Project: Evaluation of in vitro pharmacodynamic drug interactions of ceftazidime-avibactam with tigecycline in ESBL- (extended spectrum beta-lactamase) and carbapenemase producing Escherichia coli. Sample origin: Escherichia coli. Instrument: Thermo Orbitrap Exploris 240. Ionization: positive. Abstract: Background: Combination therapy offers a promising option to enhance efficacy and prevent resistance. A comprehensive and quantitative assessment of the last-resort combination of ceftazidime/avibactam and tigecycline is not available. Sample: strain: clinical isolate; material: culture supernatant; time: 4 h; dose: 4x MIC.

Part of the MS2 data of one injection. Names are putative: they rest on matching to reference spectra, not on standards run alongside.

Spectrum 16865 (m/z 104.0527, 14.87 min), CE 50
56.0494  999 C3H6N+ loss of CH4S
57.0334  75
58.0649  71 C3H8N+ loss of CH2S
61.0105  569 C2H5S+ loss of C2H5N
87.0999  85
ID: Ion formula C4H10NS+; adduct and structure open. Possibly formed in the source.

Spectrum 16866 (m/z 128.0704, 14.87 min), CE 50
43.9439  176
55.0542  598 C4H7+ loss of C2H3NO2
70.0652  302 C4H8N+ loss of C2H2O2
82.0651  999 C5H8N+ loss of CH2O2
95.0184  175
100.0758  359 C5H10NO+ loss of CO
128.0707  476 C6H10NO2+ precursor
ID: Ion formula C6H10NO2+; adduct and structure open.

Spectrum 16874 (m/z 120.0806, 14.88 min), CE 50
56.0494  79 C3H6N+ loss of C5H4
74.0599  73
77.0385  31 C6H5+ loss of C2H5N
91.0540  60 C7H7+ loss of CH3N
93.0698  104 C7H9+ loss of HCN
103.0541  586 C8H7+ loss of NH3
105.0444  18
120.0806  999 C8H10N+ precursor
ID: Ion formula C8H10N+; adduct and structure open. Possibly formed in the source.

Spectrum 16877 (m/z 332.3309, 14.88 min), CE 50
58.0650  383 C3H8N+
84.0809  93 C5H10N+
91.0541  999 C7H7+
129.1022  42
240.2683  254 C16H34N+ loss of C7H8
332.3318  338 C23H42N+ precursor
ID: Ion formula C23H42N+; adduct and structure open. Likely class: Benzene and substituted derivatives.

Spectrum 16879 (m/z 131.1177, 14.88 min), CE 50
46.0288  228 CH4NO+ loss of C5H11N
58.0287  344 C2H4NO+ loss of C4H11N
66.0001  92
69.0698  663 C5H9+ loss of CH6N2O
85.0841  317
86.0964  999 C5H12N+ loss of CH3NO
102.0263  76
103.0546  254
114.0914  369 C6H12NO+ loss of NH3
131.1173  123 C6H15N2O+ precursor
ID: Likely formula C6H14N2O ([M+H]+, ion C6H15N2O+). Likely class: Carboxylic acids and derivatives.
Chance of each structure for C6H14N2O [M+H]+: N-(5-aminopentyl)formamide, NCCCCCNC=O (0.45); something else (0.55)

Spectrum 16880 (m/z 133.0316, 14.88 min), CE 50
44.9792  374 CHS+ loss of C4H8O2
57.0333  87 C3H5O+ loss of C2H4OS
58.9950  146 C2H3S+ loss of C3H6O2
61.0105  819 C2H5S+ loss of C3H4O2
75.9127  76
85.0106  172 C4H5S+ loss of CH4O2
85.0283  165 C4H5O2+ loss of CH4S
87.0263  999 C4H7S+ loss of CH2O2
87.0997  213
105.0004  67 C3H5O2S+ loss of C2H4
133.0315  287 C5H9O2S+ precursor
ID: Ion formula C5H9O2S+; adduct and structure open.

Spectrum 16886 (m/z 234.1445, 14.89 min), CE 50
56.0494  31
84.0806  999 C5H10N+ loss of C4H10N2O4
129.1021  47 C6H13N2O+ loss of C3H7NO3
ID: Likely formula C9H19N3O4 ([M+H]+, ion C9H20N3O4+). Likely class: Carboxylic acids and derivatives.
Chance of each structure for C9H19N3O4 [M+H]+: Seryl-lysine, NCCCCC(NC(=O)C(N)CO)C(=O)O (0.33); Lysyl-serine, NCCCCC(N)C(=O)NC(CO)C(=O)O (0.05); something else (0.62)

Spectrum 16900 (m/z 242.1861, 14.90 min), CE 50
77.9226  168
81.0908  165
84.0806  939 C5H10N+ loss of C7H14N2O2
85.0396  360 C3H5N2O+ loss of C9H19NO
86.0965  495 C5H12N+ loss of C7H12N2O2
112.0758  232 C6H10NO+ loss of C6H14N2O
113.1068  226 C6H13N2+ loss of C6H11NO2
141.1023  527 C7H13N2O+ loss of C5H11NO
148.8435  210
225.1596  999 C12H21N2O2+ loss of NH3
ID: Likely formula C12H23N3O2 ([M+H]+, ion C12H24N3O2+).
Chance of each structure for C12H23N3O2 [M+H]+: 3-(4-aminobutyl)-6-(2-methylpropyl)piperazine-2,5-dione, CC(C)CC1NC(=O)C(CCCCN)NC1=O (0.34); 3-(4-aminobutyl)-6-[(2S)-butan-2-yl]piperazine-2,5-dione, CCC(C)C1NC(=O)C(CCCCN)NC1=O (in silico) (0.12); something else (0.54)

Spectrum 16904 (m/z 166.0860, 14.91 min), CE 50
103.0541  173 C8H7+ loss of CH5NO2
120.0806  999 C8H10N+ loss of CH2O2
ID: Putatively Phenylalanine (C9H11NO2, [M+H]+): NC(Cc1ccccc1)C(=O)O

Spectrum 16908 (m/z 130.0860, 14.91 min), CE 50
56.0495  54 C3H6N+ loss of C3H6O2
70.0650  79 C4H8N+ loss of C2H4O2
84.0443  252 C4H6NO+ loss of C2H6O
84.0806  999 C5H10N+ loss of CH2O2
130.0862  236 C6H12NO2+ precursor
ID: Ion formula C6H12NO2+; adduct and structure open. Likely class: Carboxylic acids and derivatives. Possibly formed in the source.

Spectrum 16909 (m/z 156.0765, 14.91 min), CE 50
47.9171  34
47.9664  34
83.0602  182 C4H7N2+ loss of C2H3NO2
93.0447  130 C5H5N2+ loss of CH5NO2
95.0604  86 C5H7N2+ loss of CH3NO2
110.0712  999 C5H8N3+ loss of CH2O2
122.8534  39
156.0769  51 C6H10N3O2+ precursor
ID: Ion formula C6H10N3O2+; adduct and structure open. Likely class: Carboxylic acids and derivatives.

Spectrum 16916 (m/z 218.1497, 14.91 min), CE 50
84.0806  999 C5H10N+ loss of C4H10N2O3
85.0840  285
130.0860  74 C6H12NO2+ loss of C3H8N2O
147.1125  51 C6H15N2O2+ loss of C3H5NO
ID: Ion formula C9H20N3O3+; adduct and structure open. Likely class: Carboxylic acids and derivatives.

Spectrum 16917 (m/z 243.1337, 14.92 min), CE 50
70.0650  212 C4H8N+ loss of C7H11NO4
84.0807  659 C5H10N+ loss of C6H9NO4
86.0961  371 C5H12N+ loss of C6H7NO4
98.0599  323 C5H8NO+ loss of C6H11NO3
98.0967  999 C6H12N+ loss of C5H7NO4
128.0670  178
148.9683  194
ID: Ion formula C11H19N2O4+; adduct and structure open.

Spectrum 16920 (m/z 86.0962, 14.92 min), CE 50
41.0385  29 C3H5+ loss of C2H7N
43.0542  20 C3H7+ loss of C2H5N
44.0494  71 C2H6N+ loss of C3H6
57.0573  5
69.0698  60 C5H9+ loss of NH3
86.0963  999 C5H12N+ precursor
ID: Ion formula C5H12N+; adduct and structure open. Possibly formed in the source.

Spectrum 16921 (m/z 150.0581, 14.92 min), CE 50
56.0494  999 C3H6N+ loss of C2H6O2S
61.0106  687 C2H5S+ loss of C3H7NO2
74.0241  67 C2H4NO2+ loss of C3H8S
87.0265  90 C4H7S+ loss of CH5NO2
102.0549  84 C4H8NO2+ loss of CH4S
104.0526  447 C4H10NS+ loss of CH2O2
133.0317  236 C5H9O2S+ loss of NH3
ID: Neutral formula C5H11NO2S ([M+H]+); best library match Methionine, SMILES CSCCC(N)C(=O)O. Regioisomers cannot be ruled out by MS2. (Organic acids and derivatives / Carboxylic acids and derivatives)

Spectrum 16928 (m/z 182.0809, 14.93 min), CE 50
91.0541  926 C7H7+ benzyl/tropylium
94.1209  431
95.0493  549 C6H7O+ loss of C3H5NO2
119.0494  967 C8H7O+ loss of CH5NO2
123.0448  781 C7H7O2+ loss of C2H5NO
136.0757  999 C8H10NO+ tyrosine immonium
ID: C9H11NO3, seen as [M+H]+. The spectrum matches Tyrosine, NC(Cc1ccc(O)cc1)C(=O)O (MSI level 2).

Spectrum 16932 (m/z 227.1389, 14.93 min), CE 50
58.0649  481 C3H8N+ loss of C8H11NO3
68.0497  533 C4H6N+ loss of C7H13NO3
70.0650  771 C4H8N+ loss of C7H11NO3
72.0808  572 C4H10N+ loss of C7H9NO3
86.0960  460 C5H12N+ loss of C6H7NO3
130.8612  492
153.1394  690 C9H17N2+ loss of C2H2O3
181.1339  999 C10H17N2O+ loss of CH2O2
ID: Likely formula C11H18N2O3 ([M+H]+, ion C11H19N2O3+).
Chance of each structure for C11H18N2O3 [M+H]+: cyclo(L-Leu-L-4-Hyp), CC(C)CC1NC(=O)C2CC(O)CN2C1=O (0.12); CC(C)CC1NC(=O)C2C(O)CCN2C1=O (0.10); CCC(C)C1NC(=O)C2C(O)CCN2C1=O (0.07); CCC(C)C1NC(=O)C2CCC(O)N2C1=O (0.04); Staphyloamide A, CCC(C)C1NC(=O)C2(O)CCCN2C1=O (0.04); something else (0.63)

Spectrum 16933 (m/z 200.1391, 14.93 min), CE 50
56.9560  157
70.0650  216 C4H8N+ loss of C5H10N2O2
84.0806  999 C5H10N+ loss of C4H8N2O2
99.0552  287 C4H7N2O+ loss of C5H11NO
183.1127  204 C9H15N2O2+ loss of NH3
185.9629  177
ID: Ion formula C9H18N3O2+; adduct and structure open.

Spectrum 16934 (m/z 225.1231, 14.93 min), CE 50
58.0650  999 C3H8N+ loss of C8H9NO3
84.0445  659 C4H6NO+ loss of C7H11NO2
86.0966  202 C5H12N+ loss of C6H5NO3
111.0556  246 C5H7N2O+ loss of C6H10O2
168.0678  400
225.1270  365
ID: Ion formula C11H17N2O3+; adduct and structure open.

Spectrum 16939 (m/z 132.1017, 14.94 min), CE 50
41.0386  45 C3H5+ loss of C3H9NO2
44.0494  157 C2H6N+ loss of C4H8O2
56.0494  64
57.0334  151
58.0287  59
68.0494  45
69.0334  32
69.0698  51 C5H9+ loss of CH5NO2
86.0600  66
86.0963  999 C5H12N+ loss of CH2O2
ID: Level 3: C6H13NO2 | [M+H]+ | Leucine or isomer | CC(C)CC(N)C(=O)O The spectrum does not separate it from Norleucine (CCCCC(N)C(=O)O). Compound class: Organic acids and derivatives / Carboxylic acids and derivatives.

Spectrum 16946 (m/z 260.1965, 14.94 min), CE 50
56.0495  50 C3H6N+
84.0807  999 C5H10N+ loss of C7H16N2O3
86.0962  175 C5H12N+ loss of C7H14N2O3
112.8799  34
129.1016  62 C6H13N2O+ loss of C6H13NO2
130.0865  105 C6H12NO2+ loss of C6H14N2O
147.1131  70 C6H15N2O2+ loss of C6H11NO
253.9857  34
ID: [M+H]+ of H-Lys-Leu-OH (C12H25N3O3); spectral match. NC(CCCCN)C(=O)NC(CC(C)C)C(=O)O The isomer Lysyl-Isoleucine (CCC(C)C(NC(=O)C(N)CCCCN)C(=O)O) fits about as well.

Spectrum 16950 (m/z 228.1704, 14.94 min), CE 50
51.9565  256
70.0651  327 C4H8N+ loss of C7H14N2O2
72.0808  616 C4H10N+ loss of C7H12N2O2
84.0807  585 C5H10N+ loss of C6H12N2O2
112.0757  348 C6H10NO+ loss of C5H12N2O
127.0865  384 C6H11N2O+ loss of C5H11NO
138.1282  266 C9H16N+ loss of C2H6N2O2
211.1439  999 C11H19N2O2+ loss of NH3
ID: Ion formula C11H22N3O2+; adduct and structure open.

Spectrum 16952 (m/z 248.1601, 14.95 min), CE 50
74.0601  189 C3H8NO+ loss of C7H14N2O3
84.0807  999 C5H10N+ loss of C5H12N2O4
129.1026  128 C6H13N2O+ loss of C4H9NO3
130.0860  96 C6H12NO2+ loss of C4H10N2O2
ID: Likely formula C10H21N3O4 ([M+H]+, ion C10H22N3O4+).
Chance of each structure for C10H21N3O4 [M+H]+: Thr-Lys, CC(O)C(N)C(=O)NC(CCCCN)C(=O)O (0.15); something else (0.85)

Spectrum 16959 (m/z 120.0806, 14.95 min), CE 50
42.0337  22 C2H4N+ loss of C6H6
56.0494  80 C3H6N+ loss of C5H4
74.0600  74
77.0384  29 C6H5+ loss of C2H5N
91.0541  49 C7H7+ loss of CH3N
93.0698  92 C7H9+ loss of HCN
102.0545  17
103.0541  527 C8H7+ loss of NH3
120.0806  999 C8H10N+ precursor
ID: Ion formula C8H10N+; adduct and structure open. Possibly formed in the source.

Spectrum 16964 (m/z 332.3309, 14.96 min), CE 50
58.0651  394 C3H8N+
84.0806  185 C5H10N+
87.0314  32
91.0541  999 C7H7+
114.9064  34
129.1024  135
130.0493  45
145.0824  39
156.9637  39
240.2682  248 C16H34N+ loss of C7H8
332.3318  310 C23H42N+ precursor
ID: Benzyl-dimethyl-tetradecylammonium, CCCCCCCCCCCCCC[N+](C)(C)Cc1ccccc1 or a close isomer (C23H42N, [M]+). Likely class: Benzene and substituted derivatives.
Chance of each structure for C23H42N [M]+: Benzyl-dimethyl-tetradecylammonium, CCCCCCCCCCCCCC[N+](C)(C)Cc1ccccc1 (0.97); something else (0.03)

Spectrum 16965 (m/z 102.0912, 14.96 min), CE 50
45.9242  56
56.0494  999 C3H6N+ loss of C2H6O
57.0698  62 C4H9+ loss of CH3NO
69.9984  65
82.0658  52
84.0807  646 C5H10N+ loss of H2O
85.0648  140 C5H9O+ loss of NH3
102.0913  540 C5H12NO+ precursor
ID: Ion formula C5H12NO+; adduct and structure open.

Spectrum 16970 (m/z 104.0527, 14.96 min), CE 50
56.0494  999 C3H6N+ loss of CH4S
57.0335  66
58.0650  110 C3H8N+ loss of CH2S
61.0106  587 C2H5S+ loss of C2H5N
74.0601  55
82.0687  34
87.0998  57
ID: Ion formula C4H10NS+; adduct and structure open. Possibly formed in the source.

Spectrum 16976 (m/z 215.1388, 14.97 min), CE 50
70.0650  999 C4H8N+ loss of C6H11NO3
ID: Likely formula C10H18N2O3 ([M+H]+, ion C10H19N2O3+). Likely class: Carboxylic acids and derivatives.
Chance of each structure for C10H18N2O3 [M+H]+: H-Pro-Val-OH, CC(C)C(NC(=O)C1CCCN1)C(=O)O (0.17); something else (0.83)

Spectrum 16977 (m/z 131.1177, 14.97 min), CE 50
46.0287  359 CH4NO+ loss of C5H11N
58.0287  335 C2H4NO+ loss of C4H11N
69.0697  725 C5H9+ loss of CH6N2O
84.0811  125 C5H10N+ loss of CH5NO
85.0476  121
85.0841  412
86.0964  999 C5H12N+ loss of CH3NO
103.0542  283
114.0913  698 C6H12NO+ loss of NH3
131.1184  203 C6H15N2O+ precursor
ID: Likely formula C6H14N2O ([M+H]+, ion C6H15N2O+). Likely class: Carboxylic acids and derivatives.
Chance of each structure for C6H14N2O [M+H]+: N-(5-aminopentyl)formamide, NCCCCCNC=O (0.45); something else (0.55)
